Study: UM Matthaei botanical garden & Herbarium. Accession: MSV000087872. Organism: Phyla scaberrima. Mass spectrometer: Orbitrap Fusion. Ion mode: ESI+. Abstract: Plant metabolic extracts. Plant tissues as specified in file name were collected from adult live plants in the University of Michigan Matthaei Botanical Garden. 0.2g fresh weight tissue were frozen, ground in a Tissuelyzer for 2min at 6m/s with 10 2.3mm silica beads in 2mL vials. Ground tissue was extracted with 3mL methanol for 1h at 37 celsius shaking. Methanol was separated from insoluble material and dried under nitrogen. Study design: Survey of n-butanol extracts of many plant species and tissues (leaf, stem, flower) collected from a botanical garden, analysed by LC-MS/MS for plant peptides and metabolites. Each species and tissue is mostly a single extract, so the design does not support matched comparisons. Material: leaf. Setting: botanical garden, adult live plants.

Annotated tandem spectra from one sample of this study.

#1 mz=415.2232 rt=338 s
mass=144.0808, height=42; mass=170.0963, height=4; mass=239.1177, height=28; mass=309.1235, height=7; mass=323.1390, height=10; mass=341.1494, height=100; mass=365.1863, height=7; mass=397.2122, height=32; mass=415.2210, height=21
C23H31N2O5+; most likely C23H30N2O5 as [M+H]+. No structure assigned.
Peak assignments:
- 415.2210 C23H31N2O5+ precursor
- 397.2122 C23H29N2O4+
- 365.1863 C22H25N2O3+
- 341.1494 C19H21N2O4+
- 239.1177 C15H15N2O+
- 170.0963 C12H12N+
- 144.0808 C10H10N+

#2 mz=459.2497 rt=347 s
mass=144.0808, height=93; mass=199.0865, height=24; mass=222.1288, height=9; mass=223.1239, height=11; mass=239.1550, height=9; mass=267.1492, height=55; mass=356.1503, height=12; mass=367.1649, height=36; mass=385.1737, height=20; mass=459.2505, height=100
C25H35N2O6+; most likely C25H34N2O6 as [M+H]+. No structure assigned.
Peak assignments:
- 459.2505 C25H35N2O6+ precursor
- 356.1503 C20H22NO5+
- 267.1492 C17H19N2O+
- 239.1550 C16H19N2+
- 223.1239 C15H15N2+
- 222.1288 C16H16N+
- 199.0865 C12H11N2O+
- 144.0808 C10H10N+

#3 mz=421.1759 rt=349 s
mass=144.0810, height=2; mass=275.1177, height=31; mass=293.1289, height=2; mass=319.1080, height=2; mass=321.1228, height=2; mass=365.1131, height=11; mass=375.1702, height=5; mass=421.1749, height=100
Ion formula C24H25N2O5+; adduct and structure open. Class: Camptothecins.
Peak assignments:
- 421.1749 C24H25N2O5+ precursor
- 375.1702 C23H23N2O3+
- 365.1131 C20H17N2O5+
- 321.1228 C19H17N2O3+
- 319.1080 C19H15N2O3+
- 293.1289 C18H17N2O2+
- 275.1177 C18H15N2O+
- 144.0810 C10H10N+

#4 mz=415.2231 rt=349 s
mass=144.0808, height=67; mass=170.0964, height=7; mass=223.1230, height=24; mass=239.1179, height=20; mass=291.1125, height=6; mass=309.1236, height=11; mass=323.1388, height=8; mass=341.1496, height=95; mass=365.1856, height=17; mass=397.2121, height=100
C23H31N2O5+; most likely C23H30N2O5 as [M+H]+. No structure assigned. Class: Indoles and derivatives.
Peak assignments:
- 397.2121 C23H29N2O4+
- 365.1856 C22H25N2O3+
- 341.1496 C19H21N2O4+
- 239.1179 C15H15N2O+
- 223.1230 C15H15N2+
- 170.0964 C12H12N+
- 144.0808 C10H10N+

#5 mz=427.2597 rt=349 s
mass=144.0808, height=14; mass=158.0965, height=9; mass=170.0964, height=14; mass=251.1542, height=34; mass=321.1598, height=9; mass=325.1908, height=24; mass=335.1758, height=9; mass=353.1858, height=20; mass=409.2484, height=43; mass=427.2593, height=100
C25H35N2O4+; most likely C25H34N2O4 as [M+H]+. No structure assigned.
Peak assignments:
- 427.2593 C25H35N2O4+ precursor
- 409.2484 C25H33N2O3+
- 353.1858 C21H25N2O3+
- 325.1908 C20H25N2O2+
- 251.1542 C17H19N2+
- 170.0964 C12H12N+
- 158.0965 C11H12N+
- 144.0808 C10H10N+

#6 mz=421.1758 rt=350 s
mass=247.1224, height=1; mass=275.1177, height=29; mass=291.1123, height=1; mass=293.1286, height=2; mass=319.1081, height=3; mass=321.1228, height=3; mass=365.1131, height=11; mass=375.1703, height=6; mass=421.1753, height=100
Ion formula C24H25N2O5+; adduct and structure open.
Peak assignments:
- 421.1753 C24H25N2O5+ precursor
- 375.1703 C23H23N2O3+
- 365.1131 C20H17N2O5+
- 321.1228 C19H17N2O3+
- 319.1081 C19H15N2O3+
- 293.1286 C18H17N2O2+
- 291.1123 C18H15N2O2+
- 275.1177 C18H15N2O+
- 247.1224 C17H15N2+

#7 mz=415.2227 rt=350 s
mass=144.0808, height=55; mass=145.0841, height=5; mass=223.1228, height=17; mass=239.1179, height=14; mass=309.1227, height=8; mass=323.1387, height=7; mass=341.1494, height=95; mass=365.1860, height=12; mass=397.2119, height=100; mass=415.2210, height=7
C23H31N2O5+; most likely C23H30N2O5 as [M+H]+. No structure assigned.
Peak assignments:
- 415.2210 C23H31N2O5+ precursor
- 397.2119 C23H29N2O4+
- 365.1860 C22H25N2O3+
- 341.1494 C19H21N2O4+
- 239.1179 C15H15N2O+
- 223.1228 C15H15N2+
- 144.0808 C10H10N+

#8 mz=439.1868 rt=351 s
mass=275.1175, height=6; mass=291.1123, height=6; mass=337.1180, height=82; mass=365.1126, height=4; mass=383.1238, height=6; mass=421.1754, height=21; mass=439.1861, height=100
Tentative composition C24H27N2O6+.
Peak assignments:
- 439.1861 C24H27N2O6+ precursor
- 421.1754 C24H25N2O5+
- 383.1238 C20H19N2O6+
- 365.1126 C20H17N2O5+
- 337.1180 C19H17N2O4+
- 291.1123 C18H15N2O2+
- 275.1175 C18H15N2O+
